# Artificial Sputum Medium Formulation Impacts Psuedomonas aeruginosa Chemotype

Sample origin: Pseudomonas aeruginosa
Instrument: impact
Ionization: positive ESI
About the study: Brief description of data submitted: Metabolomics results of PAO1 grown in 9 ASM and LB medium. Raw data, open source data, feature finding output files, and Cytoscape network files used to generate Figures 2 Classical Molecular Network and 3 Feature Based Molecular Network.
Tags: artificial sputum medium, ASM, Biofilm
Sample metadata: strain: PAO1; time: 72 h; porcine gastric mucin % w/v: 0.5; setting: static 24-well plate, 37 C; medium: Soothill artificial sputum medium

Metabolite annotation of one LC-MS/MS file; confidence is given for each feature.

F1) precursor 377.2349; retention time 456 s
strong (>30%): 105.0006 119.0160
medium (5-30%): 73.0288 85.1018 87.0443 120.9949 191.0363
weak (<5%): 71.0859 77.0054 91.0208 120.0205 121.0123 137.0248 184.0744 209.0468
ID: Ion C19H37O5S+, likely [M+H]+ of C19H36O5S; structure open. Class: Carboxylic acids and derivatives. Estimated probability 0.90.
Peak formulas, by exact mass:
- 71.0859 C5H11+
- 73.0288 C3H5O2+
- 85.1018 C6H13+
- 87.0443 C4H7O2+
- 105.0006 C3H5O2S+
- 119.0160 C4H7O2S+
- 120.9949 C3H5O3S+
- 191.0363 C7H11O4S+ (loss of C12H26O)

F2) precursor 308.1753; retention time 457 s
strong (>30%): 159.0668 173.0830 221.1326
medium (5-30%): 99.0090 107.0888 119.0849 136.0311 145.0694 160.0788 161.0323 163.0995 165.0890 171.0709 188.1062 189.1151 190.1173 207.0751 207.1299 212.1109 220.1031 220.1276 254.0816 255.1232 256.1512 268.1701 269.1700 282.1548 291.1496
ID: Tentative composition C19H22N3O+. Estimated probability 0.77.
Candidates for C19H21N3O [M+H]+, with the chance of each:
- Cc1ccc(N=NC=C2N(C)c3c(O)cccc3C2(C)C)cc1 (in silico) 0.09
- C#Cc1cc(CC)c(O)c(N(C)Cn2[nH]c3cc(C)ccc32)c1 0.04
- Cc1ccc(N=NC=C2N(C)c3ccccc3C2(C)CO)cc1 (in silico) 0.03
- not listed 0.84
Peak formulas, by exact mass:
- 119.0849 C9H11+ (loss of C10H11N3O)
- 159.0668 C10H9NO+•
- 163.0995 C10H13NO+•
- 173.0830 C11H11NO+•
- 188.1062 C12H14NO+ (loss of C7H8N2)
- 189.1151 C12H15NO+•
- 221.1326 C17H17+ (loss of C2H5N3O)
- 268.1701 C18H22NO+ (loss of CN2)
- 291.1496 C19H19N2O+ (loss of NH3)

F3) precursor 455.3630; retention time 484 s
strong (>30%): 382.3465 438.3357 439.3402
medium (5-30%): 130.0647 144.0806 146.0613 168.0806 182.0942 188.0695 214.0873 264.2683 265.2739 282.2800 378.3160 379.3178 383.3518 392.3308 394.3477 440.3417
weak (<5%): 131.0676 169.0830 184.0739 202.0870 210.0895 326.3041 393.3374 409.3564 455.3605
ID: Ion C29H47N2O2+, likely [M+H]+ of C29H46N2O2; structure open. Estimated probability 0.95.
Candidates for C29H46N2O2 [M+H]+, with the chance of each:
- CCCCCCCCCCCCCCCCCC1NC(C(=O)O)Cc2c1[nH]c1ccccc21 (in silico) 0.20
- not listed 0.80
Peak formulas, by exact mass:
- 130.0647 C9H8N+
- 144.0806 C10H10N+
- 168.0806 C12H10N+
- 188.0695 C11H10NO2+
- 264.2683 C18H34N+ (loss of C11H13NO2)
- 282.2800 C18H36NO+ (loss of C11H11NO)
- 378.3160 C27H40N+ (loss of C2H7NO2)
- 382.3465 C27H44N+ (loss of C2H3NO2)
- 392.3308 C28H42N+ (loss of CH5NO2)
- 394.3477 C28H44N+ (loss of CH3NO2)
- 409.3564 C28H45N2+ (loss of CH2O2)
- 438.3357 C29H44NO2+ (loss of NH3)
- 455.3605 C29H47N2O2+ precursor

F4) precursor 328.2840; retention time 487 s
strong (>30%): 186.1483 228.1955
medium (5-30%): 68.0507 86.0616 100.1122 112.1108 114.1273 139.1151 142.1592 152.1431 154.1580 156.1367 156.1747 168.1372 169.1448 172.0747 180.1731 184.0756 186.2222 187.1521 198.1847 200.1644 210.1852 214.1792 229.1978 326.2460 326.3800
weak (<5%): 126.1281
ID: The ion is C19H38NO3+. Estimated probability 0.91.
Peak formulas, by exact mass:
- 100.1122 C6H14N+
- 112.1108 C7H14N+
- 114.1273 C7H16N+
- 126.1281 C8H16N+
- 142.1592 C9H20N+ (loss of C10H18O3)
- 152.1431 C10H18N+ (loss of C9H20O3)
- 154.1580 C10H20N+ (loss of C9H18O3)
- 156.1747 C10H22N+ (loss of C9H16O3)
- 168.1372 C10H18NO+ (loss of C9H20O2)
- 186.1483 C10H20NO2+ (loss of C9H18O)
- 186.2222 C12H28N+ (loss of C7H10O3)
- 198.1847 C12H24NO+ (loss of C7H14O2)
- 200.1644 C11H22NO2+ (loss of C8H16O)
- 210.1852 C13H24NO+ (loss of C6H14O2)
- 214.1792 C12H24NO2+ (loss of C7H14O)
- 228.1955 C13H26NO2+ (loss of C6H12O)

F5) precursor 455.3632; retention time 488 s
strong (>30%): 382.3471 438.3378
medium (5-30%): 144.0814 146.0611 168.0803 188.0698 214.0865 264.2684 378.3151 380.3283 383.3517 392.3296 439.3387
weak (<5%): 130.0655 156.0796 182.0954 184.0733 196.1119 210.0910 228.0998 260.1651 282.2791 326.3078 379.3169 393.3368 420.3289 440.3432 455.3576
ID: Ion C29H47N2O2+, likely [M+H]+ of C29H46N2O2; structure open. Estimated probability 0.95.
Candidates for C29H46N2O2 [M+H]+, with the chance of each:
- CCCCCCCCCCCCCCCCCC1NC(C(=O)O)Cc2c1[nH]c1ccccc21 (in silico) 0.20
- not listed 0.80
Peak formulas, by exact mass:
- 144.0814 C10H10N+
- 156.0796 C11H10N+
- 168.0803 C12H10N+
- 182.0954 C13H12N+
- 188.0698 C11H10NO2+
- 196.1119 C14H14N+
- 214.0865 C13H12NO2+
- 264.2684 C18H34N+ (loss of C11H13NO2)
- 282.2791 C18H36NO+ (loss of C11H11NO)
- 378.3151 C27H40N+ (loss of C2H7NO2)
- 380.3283 C27H42N+ (loss of C2H5NO2)
- 382.3471 C27H44N+ (loss of C2H3NO2)
- 392.3296 C28H42N+ (loss of CH5NO2)
- 438.3378 C29H44NO2+ (loss of NH3)

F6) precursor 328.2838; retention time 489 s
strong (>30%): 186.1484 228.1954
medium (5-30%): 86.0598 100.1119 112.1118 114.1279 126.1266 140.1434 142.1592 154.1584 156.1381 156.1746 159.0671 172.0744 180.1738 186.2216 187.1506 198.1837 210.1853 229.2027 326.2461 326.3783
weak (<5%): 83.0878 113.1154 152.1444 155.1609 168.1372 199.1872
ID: The ion is C19H38NO3+. Estimated probability 0.91.
Peak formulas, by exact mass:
- 86.0598 C4H8NO+
- 100.1119 C6H14N+
- 112.1118 C7H14N+
- 114.1279 C7H16N+
- 126.1266 C8H16N+
- 140.1434 C9H18N+ (loss of C10H20O3)
- 142.1592 C9H20N+ (loss of C10H18O3)
- 154.1584 C10H20N+ (loss of C9H18O3)
- 156.1381 C9H18NO+ (loss of C10H20O2)
- 156.1746 C10H22N+ (loss of C9H16O3)
- 168.1372 C10H18NO+ (loss of C9H20O2)
- 180.1738 C12H22N+ (loss of C7H16O3)
- 186.1484 C10H20NO2+ (loss of C9H18O)
- 186.2216 C12H28N+ (loss of C7H10O3)
- 198.1837 C12H24NO+ (loss of C7H14O2)
- 210.1853 C13H24NO+ (loss of C6H14O2)
- 228.1954 C13H26NO2+ (loss of C6H12O)

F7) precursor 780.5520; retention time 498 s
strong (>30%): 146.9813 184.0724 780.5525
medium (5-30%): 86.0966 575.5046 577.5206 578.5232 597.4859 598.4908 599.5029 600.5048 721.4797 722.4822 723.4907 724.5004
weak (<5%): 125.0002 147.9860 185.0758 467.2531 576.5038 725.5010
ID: The ion is C42H80NNaO8P+. Class: Glycerophospholipids. Estimated probability 0.98.
Peak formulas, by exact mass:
- 86.0966 C5H12N+
- 146.9813 C2H5NaO4P+
- 721.4797 C39H71NaO8P+ (loss of C3H9N)
- 722.4822 C39H72NaO8P+•
- 723.4907 C39H73NaO8P+ (loss of C3H7N)
- 780.5525 C42H80NNaO8P+ precursor

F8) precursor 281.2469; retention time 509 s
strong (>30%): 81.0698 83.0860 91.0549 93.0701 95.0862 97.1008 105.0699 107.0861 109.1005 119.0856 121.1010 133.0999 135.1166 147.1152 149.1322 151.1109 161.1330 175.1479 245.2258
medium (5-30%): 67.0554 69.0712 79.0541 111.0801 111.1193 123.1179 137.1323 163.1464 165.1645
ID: The ion is C18H33O2+. Class: Fatty Acyls. Estimated probability 1.00.
Peak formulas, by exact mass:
- 79.0541 C6H7+
- 81.0698 C6H9+
- 83.0860 C6H11+ (loss of C12H22O2)
- 91.0549 C7H7+ (loss of C11H26O2)
- 93.0701 C7H9+ (loss of C11H24O2)
- 95.0862 C7H11+ (loss of C11H22O2)
- 97.1008 C7H13+ (loss of C11H20O2)
- 105.0699 C8H9+ (loss of C10H24O2)
- 107.0861 C8H11+ (loss of C10H22O2)
- 109.1005 C8H13+ (loss of C10H20O2)
- 111.0801 C7H11O+ (loss of C11H22O)
- 119.0856 C9H11+ (loss of C9H22O2)
- 121.1010 C9H13+ (loss of C9H20O2)
- 133.0999 C10H13+ (loss of C8H20O2)
- 135.1166 C10H15+ (loss of C8H18O2)
- 137.1323 C10H17+ (loss of C8H16O2)
- 149.1322 C11H17+ (loss of C7H16O2)
- 151.1109 C10H15O+ (loss of C8H18O)
- 245.2258 C18H29+ (loss of 2 H2O)

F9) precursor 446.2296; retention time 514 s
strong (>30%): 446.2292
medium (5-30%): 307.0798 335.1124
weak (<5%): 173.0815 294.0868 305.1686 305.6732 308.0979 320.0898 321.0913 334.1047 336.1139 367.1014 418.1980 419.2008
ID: Unassigned.

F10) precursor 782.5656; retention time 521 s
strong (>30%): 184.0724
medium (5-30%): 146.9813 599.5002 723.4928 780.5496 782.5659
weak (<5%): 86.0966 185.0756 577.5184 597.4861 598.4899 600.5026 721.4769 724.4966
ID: The ion is C42H82NNaO8P+. Class: Glycerophospholipids. Estimated probability 0.97.
Peak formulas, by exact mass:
- 146.9813 C2H5NaO4P+
- 723.4928 C39H73NaO8P+ (loss of C3H9N)
- 782.5659 C42H82NNaO8P+ precursor

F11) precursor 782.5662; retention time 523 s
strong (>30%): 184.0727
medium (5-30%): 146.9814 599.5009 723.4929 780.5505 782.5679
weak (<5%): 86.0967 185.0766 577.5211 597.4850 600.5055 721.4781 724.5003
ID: The ion is C42H82NNaO8P+. Class: Glycerophospholipids. Estimated probability 0.97.
Peak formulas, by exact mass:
- 146.9814 C2H5NaO4P+
- 723.4929 C39H73NaO8P+ (loss of C3H9N)
- 782.5679 C42H82NNaO8P+ precursor

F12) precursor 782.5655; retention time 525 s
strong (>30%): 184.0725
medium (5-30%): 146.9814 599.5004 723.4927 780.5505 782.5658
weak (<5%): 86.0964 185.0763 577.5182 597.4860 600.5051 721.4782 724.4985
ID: The ion is C42H82NNaO8P+. Class: Glycerophospholipids. Estimated probability 0.97.
Peak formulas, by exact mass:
- 146.9814 C2H5NaO4P+
- 723.4927 C39H73NaO8P+ (loss of C3H9N)
- 782.5658 C42H82NNaO8P+ precursor

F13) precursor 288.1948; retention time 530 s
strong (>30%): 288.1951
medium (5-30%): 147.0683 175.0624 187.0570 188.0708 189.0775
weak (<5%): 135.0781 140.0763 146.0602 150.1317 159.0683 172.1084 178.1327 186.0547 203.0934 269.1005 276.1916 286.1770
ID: The ion is C18H26NO2+. Class: Quinolines and derivatives. Estimated probability 1.00.
Peak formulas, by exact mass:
- 146.0602 C9H8NO+ (loss of C9H18O)
- 147.0683 C9H9NO+•
- 175.0624 C10H9NO2+•
- 188.0708 C11H10NO2+ (loss of C7H16)
- 189.0775 C11H11NO2+•
- 288.1951 C18H26NO2+ precursor

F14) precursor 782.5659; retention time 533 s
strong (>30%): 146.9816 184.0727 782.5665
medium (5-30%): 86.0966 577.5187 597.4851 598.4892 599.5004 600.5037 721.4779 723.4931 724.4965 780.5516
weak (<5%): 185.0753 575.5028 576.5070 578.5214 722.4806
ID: The ion is C42H82NNaO8P+. Class: Glycerophospholipids. Estimated probability 0.97.
Peak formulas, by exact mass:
- 86.0966 C5H12N+
- 146.9816 C2H5NaO4P+
- 577.5187 C37H69O4+
- 598.4892 C33H70NNaO4P+ (loss of C9H12O4)
- 723.4931 C39H73NaO8P+ (loss of C3H9N)
- 782.5665 C42H82NNaO8P+ precursor

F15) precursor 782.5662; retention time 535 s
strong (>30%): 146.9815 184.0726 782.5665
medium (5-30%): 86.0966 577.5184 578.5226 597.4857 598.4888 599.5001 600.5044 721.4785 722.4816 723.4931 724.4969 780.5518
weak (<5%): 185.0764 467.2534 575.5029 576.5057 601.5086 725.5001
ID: The ion is C42H82NNaO8P+. Class: Glycerophospholipids. Estimated probability 1.00.
Peak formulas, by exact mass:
- 86.0966 C5H12N+
- 146.9815 C2H5NaO4P+
- 598.4888 C33H70NNaO4P+ (loss of C9H12O4)
- 723.4931 C39H73NaO8P+ (loss of C3H9N)
- 782.5665 C42H82NNaO8P+ precursor

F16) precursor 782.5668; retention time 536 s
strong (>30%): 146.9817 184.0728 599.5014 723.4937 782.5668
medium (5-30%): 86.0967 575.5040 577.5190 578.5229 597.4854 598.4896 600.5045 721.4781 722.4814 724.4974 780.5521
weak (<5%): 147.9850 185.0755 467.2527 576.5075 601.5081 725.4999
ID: [M+Na]+ of PC 34:1, C42H82NO8P. Estimated probability 0.92.
Peak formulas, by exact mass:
- 86.0967 C5H12N+
- 146.9817 C2H5NaO4P+
- 575.5040 C37H67O4+
- 577.5190 C37H69O4+
- 598.4896 C33H70NNaO4P+ (loss of C9H12O4)
- 723.4937 C39H73NaO8P+ (loss of C3H9N)
- 782.5668 C42H82NNaO8P+ precursor

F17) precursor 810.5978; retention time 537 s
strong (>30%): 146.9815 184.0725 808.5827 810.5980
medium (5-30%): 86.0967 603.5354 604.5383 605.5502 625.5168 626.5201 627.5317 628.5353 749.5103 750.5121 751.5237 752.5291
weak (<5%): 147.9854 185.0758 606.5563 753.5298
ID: Ion C46H85NO8P+, likely [M+H]+ of C46H84NO8P; structure open. Class: Glycerophospholipids. Estimated probability 0.95.
Peak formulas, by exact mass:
- 86.0967 C5H12N+
- 184.0725 C5H15NO4P+
- 603.5354 C39H71O4+
- 604.5383 C35H75NO4P+
- 605.5502 C39H73O4+
- 627.5317 C41H71O4+ (loss of C5H14NO4P)
- 751.5237 C43H76O8P+ (loss of C3H9N)
- 810.5980 C46H85NO8P+ precursor

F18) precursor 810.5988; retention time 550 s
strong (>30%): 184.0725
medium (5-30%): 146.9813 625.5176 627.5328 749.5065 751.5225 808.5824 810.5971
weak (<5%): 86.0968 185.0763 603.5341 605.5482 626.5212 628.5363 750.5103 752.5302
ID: The ion is C44H86NNaO8P+. Class: Glycerophospholipids. Estimated probability 0.95.
Peak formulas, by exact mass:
- 146.9813 C2H5NaO4P+
- 751.5225 C41H77NaO8P+ (loss of C3H9N)
- 810.5971 C44H86NNaO8P+ precursor

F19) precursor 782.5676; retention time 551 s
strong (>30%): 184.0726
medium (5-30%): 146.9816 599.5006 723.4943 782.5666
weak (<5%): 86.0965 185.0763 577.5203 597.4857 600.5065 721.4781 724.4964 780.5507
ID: The ion is C42H82NNaO8P+. Class: Glycerophospholipids. Estimated probability 0.97.
Peak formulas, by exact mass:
- 146.9816 C2H5NaO4P+
- 723.4943 C39H73NaO8P+ (loss of C3H9N)
- 782.5666 C42H82NNaO8P+ precursor

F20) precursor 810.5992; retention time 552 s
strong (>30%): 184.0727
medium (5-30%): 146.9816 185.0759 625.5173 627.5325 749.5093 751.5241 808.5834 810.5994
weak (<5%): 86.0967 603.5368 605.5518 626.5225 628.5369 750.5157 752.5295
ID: The ion is C44H86NNaO8P+. Class: Glycerophospholipids. Estimated probability 0.95.
Peak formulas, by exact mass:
- 146.9816 C2H5NaO4P+
- 628.5369 C35H76NNaO4P+ (loss of C9H10O4)
- 751.5241 C41H77NaO8P+ (loss of C3H9N)
- 810.5994 C44H86NNaO8P+ precursor

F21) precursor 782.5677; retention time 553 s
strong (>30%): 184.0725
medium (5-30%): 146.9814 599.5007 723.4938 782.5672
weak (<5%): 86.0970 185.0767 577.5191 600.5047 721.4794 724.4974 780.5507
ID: The ion is C42H82NNaO8P+. Class: Glycerophospholipids. Estimated probability 0.97.
Peak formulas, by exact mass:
- 146.9814 C2H5NaO4P+
- 577.5191 C37H69O4+
- 723.4938 C39H73NaO8P+ (loss of C3H9N)
- 782.5672 C42H82NNaO8P+ precursor

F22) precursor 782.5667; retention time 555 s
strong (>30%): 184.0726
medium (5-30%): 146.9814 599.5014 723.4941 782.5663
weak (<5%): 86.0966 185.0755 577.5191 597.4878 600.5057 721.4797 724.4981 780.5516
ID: The ion is C42H82NNaO8P+. Class: Glycerophospholipids. Estimated probability 0.97.
Peak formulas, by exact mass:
- 146.9814 C2H5NaO4P+
- 577.5191 C37H69O4+
- 723.4941 C39H73NaO8P+ (loss of C3H9N)
- 782.5663 C42H82NNaO8P+ precursor
